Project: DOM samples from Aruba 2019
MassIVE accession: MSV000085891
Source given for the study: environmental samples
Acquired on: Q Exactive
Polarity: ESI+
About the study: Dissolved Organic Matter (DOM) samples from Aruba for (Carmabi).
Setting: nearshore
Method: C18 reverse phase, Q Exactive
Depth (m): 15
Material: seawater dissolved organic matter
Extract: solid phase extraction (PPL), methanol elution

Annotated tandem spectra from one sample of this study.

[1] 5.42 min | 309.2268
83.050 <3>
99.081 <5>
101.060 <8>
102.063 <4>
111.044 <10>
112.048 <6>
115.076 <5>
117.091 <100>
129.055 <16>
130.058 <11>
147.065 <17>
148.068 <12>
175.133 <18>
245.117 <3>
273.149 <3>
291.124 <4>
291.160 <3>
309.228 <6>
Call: Likely formula C15H32O6 ([M+H]+, ion C15H33O6+). Estimated probability 1.00.
Assigned peaks: 309.228 C15H33O6+ precursor; 175.133 C9H19O3+; 147.065 C6H11O4+; 129.055 C6H9O3+; 117.091 C6H13O2+; 115.076 C6H11O2+; 111.044 C6H7O2+; 101.060 C5H9O2+; 99.081 C6H11O+

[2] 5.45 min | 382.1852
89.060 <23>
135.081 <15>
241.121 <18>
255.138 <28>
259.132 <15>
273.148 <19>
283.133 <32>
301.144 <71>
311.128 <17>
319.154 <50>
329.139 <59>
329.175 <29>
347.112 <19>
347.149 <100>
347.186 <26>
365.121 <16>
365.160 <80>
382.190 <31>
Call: Likely formula C19H24O7 ([M+NH4]+, ion C19H28NO7+). Estimated probability 0.96.
Assigned peaks: 382.190 C19H28NO7+ precursor; 365.160 C19H25O7+ (loss of NH3); 347.149 C19H23O6+ (loss of H2O + NH3); 329.139 C19H21O5+ (loss of 2 H2O + NH3); 319.154 C18H23O5+ (loss of CH5NO2); 311.128 C19H19O4+ (loss of H9NO3); 301.144 C18H21O4+ (loss of CH7NO3); 283.133 C18H19O3+ (loss of CH9NO4); 273.148 C17H21O3+; 255.138 C17H19O2+; 135.081 C9H11O+; 89.060 C4H9O2+

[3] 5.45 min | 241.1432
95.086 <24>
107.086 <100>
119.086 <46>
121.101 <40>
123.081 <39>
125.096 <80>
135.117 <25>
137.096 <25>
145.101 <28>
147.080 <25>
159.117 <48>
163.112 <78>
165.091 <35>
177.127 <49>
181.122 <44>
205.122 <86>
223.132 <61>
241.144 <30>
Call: Likely formula C13H20O4 ([M+H]+, ion C13H21O4+). Estimated probability 0.86.
Assigned peaks: 241.144 C13H21O4+ precursor; 223.132 C13H19O3+ (loss of H2O); 205.122 C13H17O2+ (loss of 2 H2O); 181.122 C11H17O2+ (loss of C2H4O2); 177.127 C12H17O+ (loss of CH2O2 + H2O); 165.091 C10H13O2+ (loss of C3H8O2); 163.112 C11H15O+ (loss of C2H6O3); 159.117 C12H15+ (loss of CH6O4); 147.080 C10H11O+ (loss of C3H10O3); 145.101 C11H13+ (loss of C2H8O4); 137.096 C9H13O+; 135.117 C10H15+; 125.096 C8H13O+; 123.081 C8H11O+; 121.101 C9H13+; 119.086 C9H11+; 107.086 C8H11+; 95.086 C7H11+

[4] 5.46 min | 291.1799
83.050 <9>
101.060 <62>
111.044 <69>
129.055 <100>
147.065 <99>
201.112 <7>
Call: Likely formula C14H26O6 ([M+H]+, ion C14H27O6+). Estimated probability 0.99.
Assigned peaks: 201.112 C10H17O4+ (loss of C4H10O2); 147.065 C6H11O4+; 129.055 C6H9O3+; 111.044 C6H7O2+; 101.060 C5H9O2+; 83.050 C5H7O+

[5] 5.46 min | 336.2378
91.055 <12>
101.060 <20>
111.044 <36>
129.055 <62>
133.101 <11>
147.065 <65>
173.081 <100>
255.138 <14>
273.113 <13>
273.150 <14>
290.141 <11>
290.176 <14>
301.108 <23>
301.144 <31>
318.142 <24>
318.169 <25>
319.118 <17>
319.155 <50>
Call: Likely formula C16H30O6 ([M+NH4]+, ion C16H34NO6+). Estimated probability 0.90.
Assigned peaks: 173.081 C8H13O4+; 147.065 C6H11O4+; 133.101 C10H13+; 129.055 C6H9O3+; 111.044 C6H7O2+; 101.060 C5H9O2+; 91.055 C7H7+

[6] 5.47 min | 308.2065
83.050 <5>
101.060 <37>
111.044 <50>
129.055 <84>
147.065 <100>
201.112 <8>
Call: Likely formula C14H26O6 ([M+NH4]+, ion C14H30NO6+). Estimated probability 0.99.
Assigned peaks: 147.065 C6H11O4+; 129.055 C6H9O3+; 111.044 C6H7O2+; 101.060 C5H9O2+; 83.050 C5H7O+
Structure candidates for C14H26O6 [M+NH4]+, most likely first: 8% AA-BD2 linear, O=C(CCCCC(=O)OCCCCO)OCCCCO; 5% bis(1-hydroxybutyl) hexanedioate, CCCC(O)OC(=O)CCCCC(=O)OC(O)CCC; 87% other

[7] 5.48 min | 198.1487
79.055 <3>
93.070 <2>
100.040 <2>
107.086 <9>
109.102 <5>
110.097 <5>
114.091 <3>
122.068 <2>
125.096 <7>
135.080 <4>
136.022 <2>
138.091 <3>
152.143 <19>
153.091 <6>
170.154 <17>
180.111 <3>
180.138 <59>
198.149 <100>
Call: Ion formula C11H20NO2+; adduct and structure open. Estimated probability 0.99.
Assigned peaks: 198.149 C11H20NO2+ precursor; 180.138 C11H18NO+ (loss of H2O); 170.154 C10H20NO+ (loss of CO); 153.091 C9H13O2+ (loss of C2H7N); 152.143 C10H18N+ (loss of CH2O2); 138.091 C8H12NO+ (loss of C3H8O); 135.080 C9H11O+ (loss of C2H9NO); 125.096 C8H13O+ (loss of C3H7NO); 114.091 C6H12NO+ (loss of C5H8O); 110.097 C7H12N+ (loss of C4H8O2); 109.102 C8H13+ (loss of C3H7NO2); 107.086 C8H11+ (loss of C3H9NO2); 100.040 C4H6NO2+ (loss of C7H14); 93.070 C7H9+; 79.055 C6H7+

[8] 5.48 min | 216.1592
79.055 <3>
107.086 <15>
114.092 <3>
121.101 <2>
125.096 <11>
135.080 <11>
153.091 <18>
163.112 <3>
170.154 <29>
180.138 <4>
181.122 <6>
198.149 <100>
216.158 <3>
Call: Likely formula C11H21NO3 ([M+H]+, ion C11H22NO3+). Estimated probability 0.97.
Assigned peaks: 216.158 C11H22NO3+ precursor; 198.149 C11H20NO2+ (loss of H2O); 181.122 C11H17O2+ (loss of H2O + NH3); 170.154 C10H20NO+ (loss of CH2O2); 153.091 C9H13O2+ (loss of C2H9NO); 135.080 C9H11O+ (loss of C2H11NO2); 125.096 C8H13O+ (loss of C3H9NO2); 107.086 C8H11+
Structure candidates for C11H21NO3 [M+H]+, most likely first: 22% CN(C)C(=O)CCCCCCCC(=O)O (in silico); 78% other

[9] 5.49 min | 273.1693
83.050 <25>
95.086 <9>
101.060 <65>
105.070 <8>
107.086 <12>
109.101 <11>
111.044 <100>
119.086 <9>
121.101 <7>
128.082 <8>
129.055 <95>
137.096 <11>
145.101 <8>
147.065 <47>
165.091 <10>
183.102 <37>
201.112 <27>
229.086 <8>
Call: Ion formula C14H25O5+; adduct and structure open. Estimated probability 0.98.
Assigned peaks: 201.112 C10H17O4+ (loss of C4H8O); 183.102 C10H15O3+ (loss of C4H10O2); 147.065 C6H11O4+; 145.101 C11H13+; 137.096 C9H13O+; 129.055 C6H9O3+; 121.101 C9H13+; 119.086 C9H11+; 111.044 C6H7O2+; 109.101 C8H13+; 107.086 C8H11+; 105.070 C8H9+; 101.060 C5H9O2+; 95.086 C7H11+; 83.050 C5H7O+

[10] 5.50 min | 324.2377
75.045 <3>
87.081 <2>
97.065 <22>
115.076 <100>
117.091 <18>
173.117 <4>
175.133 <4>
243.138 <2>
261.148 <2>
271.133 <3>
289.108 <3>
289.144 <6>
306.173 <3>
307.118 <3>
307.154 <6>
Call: Likely formula C15H30O6 ([M+NH4]+, ion C15H34NO6+). Estimated probability 1.00.
Assigned peaks: 117.091 C6H13O2+; 115.076 C6H11O2+; 97.065 C6H9O+

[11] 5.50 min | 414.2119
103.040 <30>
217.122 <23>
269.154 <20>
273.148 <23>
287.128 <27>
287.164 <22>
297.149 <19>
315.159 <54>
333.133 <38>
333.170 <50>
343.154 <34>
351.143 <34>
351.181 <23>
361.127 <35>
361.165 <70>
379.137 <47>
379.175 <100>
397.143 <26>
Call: Likely formula C20H28O8 ([M+NH4]+, ion C20H32NO8+). Estimated probability 0.93.
Assigned peaks: 379.175 C20H27O7+ (loss of H2O + NH3); 361.165 C20H25O6+ (loss of 2 H2O + NH3); 351.181 C19H27O6+ (loss of CH5NO2); 343.154 C20H23O5+ (loss of H9NO3); 333.170 C19H25O5+ (loss of CH7NO3); 315.159 C19H23O4+ (loss of CH9NO4); 297.149 C19H21O3+; 287.164 C18H23O3+; 287.128 C17H19O4+; 273.148 C17H21O3+; 269.154 C18H21O2+; 217.122 C14H17O2+; 103.040 C4H7O3+

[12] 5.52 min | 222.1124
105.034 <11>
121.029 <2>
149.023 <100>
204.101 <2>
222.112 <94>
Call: Ion formula C12H16NO3+; adduct and structure open. Estimated probability 1.00.
Assigned peaks: 222.112 C12H16NO3+ precursor; 149.023 C8H5O3+ (loss of C4H11N); 105.034 C7H5O+

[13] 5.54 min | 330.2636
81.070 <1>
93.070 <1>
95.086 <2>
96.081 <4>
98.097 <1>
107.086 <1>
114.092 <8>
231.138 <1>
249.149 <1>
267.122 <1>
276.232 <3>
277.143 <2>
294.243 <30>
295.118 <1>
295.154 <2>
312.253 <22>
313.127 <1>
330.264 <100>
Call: Likely formula C18H35NO4 ([M+H]+, ion C18H36NO4+). Estimated probability 0.92.
Assigned peaks: 330.264 C18H36NO4+ precursor; 312.253 C18H34NO3+ (loss of H2O); 294.243 C18H32NO2+ (loss of 2 H2O); 276.232 C18H30NO+ (loss of 3 H2O); 114.092 C6H12NO+; 107.086 C8H11+; 98.097 C6H12N+; 96.081 C6H10N+; 95.086 C7H11+; 81.070 C6H9+

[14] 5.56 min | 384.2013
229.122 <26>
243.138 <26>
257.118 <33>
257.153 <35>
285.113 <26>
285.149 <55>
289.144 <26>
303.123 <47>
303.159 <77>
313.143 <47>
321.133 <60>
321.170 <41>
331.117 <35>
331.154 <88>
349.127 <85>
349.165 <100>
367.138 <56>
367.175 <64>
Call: Likely formula C19H26O7 ([M+NH4]+, ion C19H30NO7+). Estimated probability 0.96.
Assigned peaks: 367.175 C19H27O7+ (loss of NH3); 349.165 C19H25O6+ (loss of H2O + NH3); 331.154 C19H23O5+ (loss of 2 H2O + NH3); 321.170 C18H25O5+ (loss of CH5NO2); 321.133 C17H21O6+ (loss of C2H9NO); 313.143 C19H21O4+ (loss of H9NO3); 303.159 C18H23O4+ (loss of CH7NO3); 303.123 C17H19O5+ (loss of C2H11NO2); 289.144 C17H21O4+ (loss of C2H9NO3); 285.149 C18H21O3+ (loss of CH9NO4); 285.113 C17H17O4+ (loss of C2H13NO3); 257.118 C16H17O3+; 243.138 C16H19O2+

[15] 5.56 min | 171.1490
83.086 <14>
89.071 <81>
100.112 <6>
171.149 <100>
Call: Likely formula C9H18N2O ([M+H]+, ion C9H19N2O+). Estimated probability 0.94.
Assigned peaks: 171.149 C9H19N2O+ precursor; 100.112 C6H14N+ (loss of C3H5NO); 89.071 C3H9N2O+ (loss of C6H10); 83.086 C6H11+ (loss of C3H8N2O)
Structure candidates for C9H18N2O [M+H]+, most likely first: 8% 2-amino-N-cyclohexylpropanamide, CC(N)C(=O)NC1CCCCC1; 4% 2-(methylamino)-N-(1-methylcyclopentyl)acetamide, CNCC(=O)NC1(C)CCCC1; 4% 1-Cyclohexyl-3-ethylurea, CCNC(=O)NC1CCCCC1; 84% other

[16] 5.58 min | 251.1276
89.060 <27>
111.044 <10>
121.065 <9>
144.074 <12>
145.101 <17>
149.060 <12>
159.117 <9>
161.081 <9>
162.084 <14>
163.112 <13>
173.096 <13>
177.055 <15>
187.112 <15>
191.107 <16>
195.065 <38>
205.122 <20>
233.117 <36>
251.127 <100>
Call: Likely formula C14H18O4 ([M+H]+, ion C14H19O4+). Estimated probability 0.89.
Assigned peaks: 251.127 C14H19O4+ precursor; 233.117 C14H17O3+ (loss of H2O); 205.122 C13H17O2+ (loss of CH2O2); 195.065 C10H11O4+ (loss of C4H8); 191.107 C12H15O2+ (loss of C2H4O2); 187.112 C13H15O+ (loss of CH2O2 + H2O); 177.055 C10H9O3+ (loss of C4H10O); 173.096 C12H13O+ (loss of C2H6O3); 163.112 C11H15O+ (loss of C3H4O3); 161.081 C7H13O4+ (loss of C7H6); 159.117 C12H15+ (loss of C2H4O4); 149.060 C9H9O2+; 145.101 C11H13+; 121.065 C8H9O+; 111.044 C6H7O2+

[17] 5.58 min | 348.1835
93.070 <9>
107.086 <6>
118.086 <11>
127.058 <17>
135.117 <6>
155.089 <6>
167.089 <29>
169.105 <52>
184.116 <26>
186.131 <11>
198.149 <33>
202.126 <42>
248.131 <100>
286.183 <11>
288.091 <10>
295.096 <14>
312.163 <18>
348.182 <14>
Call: Likely formula C16H29NO5S ([M+H]+, ion C16H30NO5S+). Class: Carboxylic acids and derivatives. Estimated probability 0.84.
Assigned peaks: 348.182 C16H30NO5S+ precursor; 312.163 C16H26NO3S+ (loss of 2 H2O); 286.183 C15H28NO2S+ (loss of CH2O3); 248.131 C11H22NO3S+; 202.126 C10H20NOS+; 198.149 C11H20NO2+; 186.131 C10H20NS+; 184.116 C10H18NS+; 169.105 C10H17S+; 167.089 C10H15S+; 155.089 C9H15S+; 135.117 C10H15+; 127.058 C7H11S+; 118.086 C5H12NO2+; 107.086 C8H11+; 93.070 C7H9+

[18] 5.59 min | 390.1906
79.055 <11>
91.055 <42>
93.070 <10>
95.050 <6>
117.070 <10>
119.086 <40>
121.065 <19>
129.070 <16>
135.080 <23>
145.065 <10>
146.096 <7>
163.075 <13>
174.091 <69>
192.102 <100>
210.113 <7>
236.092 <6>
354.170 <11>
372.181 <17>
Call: Likely formula C21H27NO6 ([M+H]+, ion C21H28NO6+). Estimated probability 0.81.
Assigned peaks: 372.181 C21H26NO5+ (loss of H2O); 354.170 C21H24NO4+ (loss of 2 H2O); 236.092 C12H14NO4+; 210.113 C11H16NO3+; 192.102 C11H14NO2+; 174.091 C11H12NO+; 163.075 C10H11O2+; 146.096 C10H12N+; 145.065 C10H9O+; 135.080 C9H11O+; 129.070 C10H9+; 121.065 C8H9O+; 119.086 C9H11+; 117.070 C9H9+; 95.050 C6H7O+; 93.070 C7H9+; 91.055 C7H7+; 79.055 C6H7+

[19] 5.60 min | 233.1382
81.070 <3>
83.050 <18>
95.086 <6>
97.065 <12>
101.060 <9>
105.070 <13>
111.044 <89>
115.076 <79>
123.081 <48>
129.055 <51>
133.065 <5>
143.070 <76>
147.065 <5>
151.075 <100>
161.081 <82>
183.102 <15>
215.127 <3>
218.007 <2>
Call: Likely formula C11H20O5 ([M+H]+, ion C11H21O5+). Estimated probability 0.99.
Assigned peaks: 183.102 C10H15O3+ (loss of CH6O2); 161.081 C7H13O4+ (loss of C4H8O); 151.075 C9H11O2+ (loss of C2H10O3); 147.065 C6H11O4+ (loss of C5H10O); 143.070 C7H11O3+ (loss of C4H10O2); 133.065 C9H9O+; 129.055 C6H9O3+; 123.081 C8H11O+; 115.076 C6H11O2+; 111.044 C6H7O2+; 105.070 C8H9+; 101.060 C5H9O2+; 97.065 C6H9O+; 95.086 C7H11+; 83.050 C5H7O+
Structure candidates for C11H20O5 [M+H]+, most likely first: 15% 6-O-(4-hydroxybutyl) 1-O-methyl hexanedioate, COC(=O)CCCCC(=O)OCCCCO; 9% 7-(4-hydroxybutoxy)-7-oxoheptanoic acid, O=C(O)CCCCCC(=O)OCCCCO; 4% 7-(3-hydroxybutoxy)-7-oxoheptanoic acid, CC(O)CCOC(=O)CCCCCC(=O)O; 72% other

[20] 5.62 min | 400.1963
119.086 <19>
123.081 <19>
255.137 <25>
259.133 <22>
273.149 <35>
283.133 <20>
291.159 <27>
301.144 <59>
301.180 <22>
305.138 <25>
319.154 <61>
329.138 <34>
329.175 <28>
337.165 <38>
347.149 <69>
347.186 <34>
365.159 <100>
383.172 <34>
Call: Likely formula C19H26O8 ([M+NH4]+, ion C19H30NO8+). Estimated probability 0.93.
Assigned peaks: 383.172 C19H27O8+ (loss of NH3); 365.159 C19H25O7+ (loss of H2O + NH3); 347.149 C19H23O6+ (loss of 2 H2O + NH3); 337.165 C18H25O6+ (loss of CH5NO2); 319.154 C18H23O5+ (loss of CH7NO3); 305.138 C17H21O5+ (loss of C2H9NO3); 301.144 C18H21O4+ (loss of CH9NO4); 291.159 C17H23O4+; 283.133 C18H19O3+; 273.149 C17H21O3+; 259.133 C16H19O3+; 123.081 C8H11O+; 119.086 C9H11+

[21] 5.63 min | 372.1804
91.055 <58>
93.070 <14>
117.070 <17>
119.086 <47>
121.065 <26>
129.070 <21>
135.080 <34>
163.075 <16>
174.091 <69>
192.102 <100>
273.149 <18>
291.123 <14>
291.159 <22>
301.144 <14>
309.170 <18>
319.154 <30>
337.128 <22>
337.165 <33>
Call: Ion formula C21H26NO5+; adduct and structure open. Estimated probability 0.95. Possibly an in-source product of 18.
Assigned peaks: 319.154 C18H23O5+ (loss of C3H3N); 301.144 C18H21O4+ (loss of C3H5NO); 291.159 C17H23O4+ (loss of C4H3NO); 291.123 C16H19O5+ (loss of C5H7N); 273.149 C17H21O3+ (loss of C4H5NO2); 192.102 C11H14NO2+; 174.091 C11H12NO+; 163.075 C10H11O2+; 135.080 C9H11O+; 129.070 C10H9+; 121.065 C8H9O+; 119.086 C9H11+; 117.070 C9H9+; 93.070 C7H9+; 91.055 C7H7+

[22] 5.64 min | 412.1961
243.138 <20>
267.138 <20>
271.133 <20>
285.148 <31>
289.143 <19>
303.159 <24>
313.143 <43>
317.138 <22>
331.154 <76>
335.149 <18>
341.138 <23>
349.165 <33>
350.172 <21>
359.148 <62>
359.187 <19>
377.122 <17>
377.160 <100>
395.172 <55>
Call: Likely formula C20H26O8 ([M+NH4]+, ion C20H30NO8+). Estimated probability 0.97.
Assigned peaks: 395.172 C20H27O8+ (loss of NH3); 377.160 C20H25O7+ (loss of H2O + NH3); 349.165 C19H25O6+ (loss of CH5NO2); 341.138 C20H21O5+ (loss of H9NO3); 335.149 C18H23O6+ (loss of C2H7NO2); 331.154 C19H23O5+ (loss of CH7NO3); 317.138 C18H21O5+ (loss of C2H9NO3); 313.143 C19H21O4+ (loss of CH9NO4); 303.159 C18H23O4+; 289.143 C17H21O4+; 285.148 C18H21O3+; 271.133 C17H19O3+; 267.138 C18H19O2+; 243.138 C16H19O2+

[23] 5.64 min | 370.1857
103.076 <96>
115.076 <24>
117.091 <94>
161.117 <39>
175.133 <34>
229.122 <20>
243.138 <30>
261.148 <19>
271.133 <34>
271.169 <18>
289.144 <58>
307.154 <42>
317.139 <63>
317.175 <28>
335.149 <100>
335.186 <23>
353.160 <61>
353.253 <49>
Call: Likely formula C18H24O7 ([M+NH4]+, ion C18H28NO7+). Estimated probability 0.98.
Assigned peaks: 353.160 C18H25O7+ (loss of NH3); 335.149 C18H23O6+ (loss of H2O + NH3); 317.139 C18H21O5+ (loss of 2 H2O + NH3); 307.154 C17H23O5+ (loss of CH5NO2); 289.144 C17H21O4+ (loss of CH7NO3); 271.133 C17H19O3+ (loss of CH9NO4); 261.148 C16H21O3+; 243.138 C16H19O2+; 229.122 C15H17O2+; 175.133 C9H19O3+; 161.117 C8H17O3+; 117.091 C6H13O2+; 115.076 C6H11O2+; 103.076 C5H11O2+

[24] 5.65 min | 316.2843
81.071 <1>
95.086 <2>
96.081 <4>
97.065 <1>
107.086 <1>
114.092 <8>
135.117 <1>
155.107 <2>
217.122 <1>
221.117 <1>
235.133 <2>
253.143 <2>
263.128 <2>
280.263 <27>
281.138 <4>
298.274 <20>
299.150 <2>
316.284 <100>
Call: Likely formula C18H37NO3 ([M+H]+, ion C18H38NO3+). Estimated probability 0.90.
Assigned peaks: 316.284 C18H38NO3+ precursor; 298.274 C18H36NO2+ (loss of H2O); 280.263 C18H34NO+ (loss of 2 H2O); 155.107 C9H15O2+; 114.092 C6H12NO+; 96.081 C6H10N+; 95.086 C7H11+; 81.071 C6H9+

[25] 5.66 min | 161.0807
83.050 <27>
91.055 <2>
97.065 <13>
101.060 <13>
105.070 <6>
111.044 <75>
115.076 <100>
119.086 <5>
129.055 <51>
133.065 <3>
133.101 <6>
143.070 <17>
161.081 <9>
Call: Ion formula C7H13O4+; adduct and structure open. Estimated probability 1.00. May be an in-source fragment of 19.
Assigned peaks: 161.081 C7H13O4+ precursor; 143.070 C7H11O3+ (loss of H2O); 129.055 C6H9O3+ (loss of CH4O); 115.076 C6H11O2+ (loss of CH2O2); 111.044 C6H7O2+ (loss of CH6O2); 101.060 C5H9O2+ (loss of C2H4O2); 97.065 C6H9O+ (loss of CH2O2 + H2O); 83.050 C5H7O+ (loss of C2H6O3)

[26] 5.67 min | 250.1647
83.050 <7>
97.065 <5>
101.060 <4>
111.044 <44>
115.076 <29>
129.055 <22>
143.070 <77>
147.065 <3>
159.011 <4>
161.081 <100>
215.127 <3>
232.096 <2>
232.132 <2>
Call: Likely formula C11H20O5 ([M+NH4]+, ion C11H24NO5+). Estimated probability 0.99.
Assigned peaks: 161.081 C7H13O4+ (loss of C4H11NO); 129.055 C6H9O3+; 115.076 C6H11O2+; 111.044 C6H7O2+; 97.065 C6H9O+; 83.050 C5H7O+
Structure candidates for C11H20O5 [M+NH4]+, most likely first: 11% 7-(4-hydroxybutoxy)-7-oxoheptanoic acid, O=C(O)CCCCCC(=O)OCCCCO; 8% 6-O-(4-hydroxybutyl) 1-O-methyl hexanedioate, COC(=O)CCCCC(=O)OCCCCO; 81% other

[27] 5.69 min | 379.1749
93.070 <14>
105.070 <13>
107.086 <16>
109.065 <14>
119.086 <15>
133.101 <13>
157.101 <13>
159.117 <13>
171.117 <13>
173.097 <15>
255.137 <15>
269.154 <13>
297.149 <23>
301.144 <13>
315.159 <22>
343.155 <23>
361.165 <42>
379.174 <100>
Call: Likely formula C20H26O7 ([M+H]+, ion C20H27O7+). Estimated probability 0.93.
Assigned peaks: 379.174 C20H27O7+ precursor; 361.165 C20H25O6+ (loss of H2O); 343.155 C20H23O5+ (loss of 2 H2O); 315.159 C19H23O4+ (loss of CH2O2 + H2O); 301.144 C18H21O4+ (loss of C2H6O3); 297.149 C19H21O3+ (loss of CH6O4); 269.154 C18H21O2+; 173.097 C12H13O+; 171.117 C13H15+; 159.117 C12H15+; 157.101 C12H13+; 133.101 C10H13+; 119.086 C9H11+; 109.065 C7H9O+; 107.086 C8H11+; 105.070 C8H9+; 93.070 C7H9+

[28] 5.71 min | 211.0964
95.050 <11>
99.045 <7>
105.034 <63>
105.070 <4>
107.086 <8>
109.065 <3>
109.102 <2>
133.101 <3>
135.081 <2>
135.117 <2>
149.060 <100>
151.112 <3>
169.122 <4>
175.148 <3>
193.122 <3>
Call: Likely formula C11H14O4 ([M+H]+, ion C11H15O4+). Class: Benzene and substituted derivatives. Estimated probability 0.98.
Assigned peaks: 149.060 C9H9O2+ (loss of C2H6O2); 107.086 C8H11+; 105.034 C7H5O+; 99.045 C5H7O2+; 95.050 C6H7O+
Structure candidates for C11H14O4 [M+H]+, most likely first: 37% 2-(2-Hydroxyethoxy)ethyl benzoate, O=C(OCCOCCO)c1ccccc1; 63% other

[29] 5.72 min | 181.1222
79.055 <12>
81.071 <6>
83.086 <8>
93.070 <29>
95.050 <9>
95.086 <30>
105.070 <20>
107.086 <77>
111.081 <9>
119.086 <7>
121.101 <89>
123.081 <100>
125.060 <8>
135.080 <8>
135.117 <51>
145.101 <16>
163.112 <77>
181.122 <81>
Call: Ion formula C11H17O2+; adduct and structure open. May be an in-source fragment. Estimated probability 1.00.
Assigned peaks: 181.122 C11H17O2+ precursor; 163.112 C11H15O+ (loss of H2O); 145.101 C11H13+ (loss of 2 H2O); 135.117 C10H15+ (loss of CH2O2); 135.080 C9H11O+ (loss of C2H6O); 125.060 C7H9O2+ (loss of C4H8); 123.081 C8H11O+ (loss of C3H6O); 121.101 C9H13+ (loss of C2H4O2); 119.086 C9H11+ (loss of C2H6O2); 111.081 C7H11O+ (loss of C4H6O); 107.086 C8H11+ (loss of C3H6O2); 105.070 C8H9+ (loss of C3H8O2); 95.086 C7H11+ (loss of C4H6O2); 95.050 C6H7O+ (loss of C5H10O); 93.070 C7H9+ (loss of C4H8O2); 83.086 C6H11+ (loss of C5H6O2); 81.071 C6H9+; 79.055 C6H7+
